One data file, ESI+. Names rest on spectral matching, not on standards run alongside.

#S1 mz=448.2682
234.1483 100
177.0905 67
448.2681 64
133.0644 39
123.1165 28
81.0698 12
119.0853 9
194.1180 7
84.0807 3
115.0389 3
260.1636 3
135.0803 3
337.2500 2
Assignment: Ion formula probably C25H38NO6+. It comes off at 214 s.
Annotated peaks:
81.0698: C6H9+
119.0853: C9H11+
123.1165: C9H15+
133.0644: C9H9O+
177.0905: C11H13O2+
194.1180: C11H16NO2+
234.1483: C14H20NO2+
448.2681: precursor

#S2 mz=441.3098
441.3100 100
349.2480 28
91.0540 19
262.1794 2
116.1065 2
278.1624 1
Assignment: Composition C27H41N2O3+; not identified further. It comes off at 263 s.
Annotated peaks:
91.0540: C7H7+
116.1065: C6H14NO+
262.1794: C16H24NO2+
349.2480: C20H33N2O3+ (loss of C7H8)
441.3100: precursor

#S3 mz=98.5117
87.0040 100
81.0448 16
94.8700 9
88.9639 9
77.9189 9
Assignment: No annotation. It comes off at 333 s.

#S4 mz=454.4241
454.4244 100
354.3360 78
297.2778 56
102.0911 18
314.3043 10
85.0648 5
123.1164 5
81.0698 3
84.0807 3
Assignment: Likely formula C28H55NO3 ([M+H]+, ion C28H56NO3+). Class: Fatty Acyls. It comes off at 369 s.
Annotated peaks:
85.0648: C5H9O+
102.0911: C5H12NO+
123.1164: C9H15+
297.2778: C19H37O2+
314.3043: C19H40NO2+
354.3360: C22H44NO2+
454.4244: precursor
Structure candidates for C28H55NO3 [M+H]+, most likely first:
CCCCCCCCCCCCCCCCC(=O)OCCN1C(C)(C)CC(O)CC1(C)C (in silico), p=0.15
other, p=0.85

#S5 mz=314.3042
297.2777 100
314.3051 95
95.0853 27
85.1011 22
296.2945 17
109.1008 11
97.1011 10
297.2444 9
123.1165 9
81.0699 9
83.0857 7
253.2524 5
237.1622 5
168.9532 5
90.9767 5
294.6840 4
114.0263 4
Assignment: C19H39NO2, seen as [M+H]+. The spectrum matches Heptadecanoyl Ethanolamide, C(CCCCCC)CCCCCCCCCC(=O)NCCO (MSI level 2). Lipid shorthand: NAE 17:0. The spectrum does not place double bonds or branches. Belongs to Organic nitrogen compounds / Organonitrogen compounds. It comes off at 372 s.
Annotated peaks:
81.0699: C6H9+
83.0857: C6H11+
85.1011: C6H13+
95.0853: C7H11+
97.1011: C7H13+
109.1008: C8H13+
123.1165: C9H15+
253.2524: C17H33O+ (loss of C2H7NO)
296.2945: C19H38NO+ (loss of H2O)
297.2777: C19H37O2+ (loss of NH3)
314.3051: precursor

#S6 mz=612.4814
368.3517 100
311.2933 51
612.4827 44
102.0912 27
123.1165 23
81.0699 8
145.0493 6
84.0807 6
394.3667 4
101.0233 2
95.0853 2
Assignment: Ion formula probably C35H66NO7+. It comes off at 395 s.
Annotated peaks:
81.0699: C6H9+
84.0807: C5H10N+
102.0912: C5H12NO+
123.1165: C9H15+
145.0493: C6H9O4+
311.2933: C20H39O2+
368.3517: C23H46NO2+
394.3667: C25H48NO2+
612.4827: precursor

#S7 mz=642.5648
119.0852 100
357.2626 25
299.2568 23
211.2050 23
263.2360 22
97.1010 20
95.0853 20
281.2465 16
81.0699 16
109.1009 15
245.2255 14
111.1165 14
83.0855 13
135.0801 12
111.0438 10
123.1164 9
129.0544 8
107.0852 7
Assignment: Ion formula probably C38H76NO6+. It comes off at 442 s.
Annotated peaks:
81.0699: C6H9+
83.0855: C6H11+
95.0853: C7H11+
97.1010: C7H13+
107.0852: C8H11+
109.1009: C8H13+
111.0438: C6H7O2+
111.1165: C8H15+
119.0852: C9H11+
123.1164: C9H15+
129.0544: C6H9O3+
135.0801: C9H11O+
211.2050: C14H27O+
245.2255: C18H29+
263.2360: C18H31O+
281.2465: C18H33O2+
299.2568: C18H35O3+
357.2626: C20H37O5+

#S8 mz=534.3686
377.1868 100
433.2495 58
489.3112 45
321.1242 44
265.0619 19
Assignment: Ion C31H53NO4P+; neutral C31H52NO4P, RDBE 7; structure open. It comes off at 445 s.
Annotated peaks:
265.0619: C13H14O4P+
321.1242: C17H22O4P+
377.1868: C21H30O4P+
433.2495: C25H38O4P+
489.3112: C29H46O4P+ (loss of C2H7N)

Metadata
Sample origin: Homo sapiens
MS platform: Q Exactive
Extract: methanol-water (1:1)
Clinical group: no disease reported
Material: tooth powder
Method: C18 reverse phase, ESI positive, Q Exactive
Project: phase2 1000 teeth
Repository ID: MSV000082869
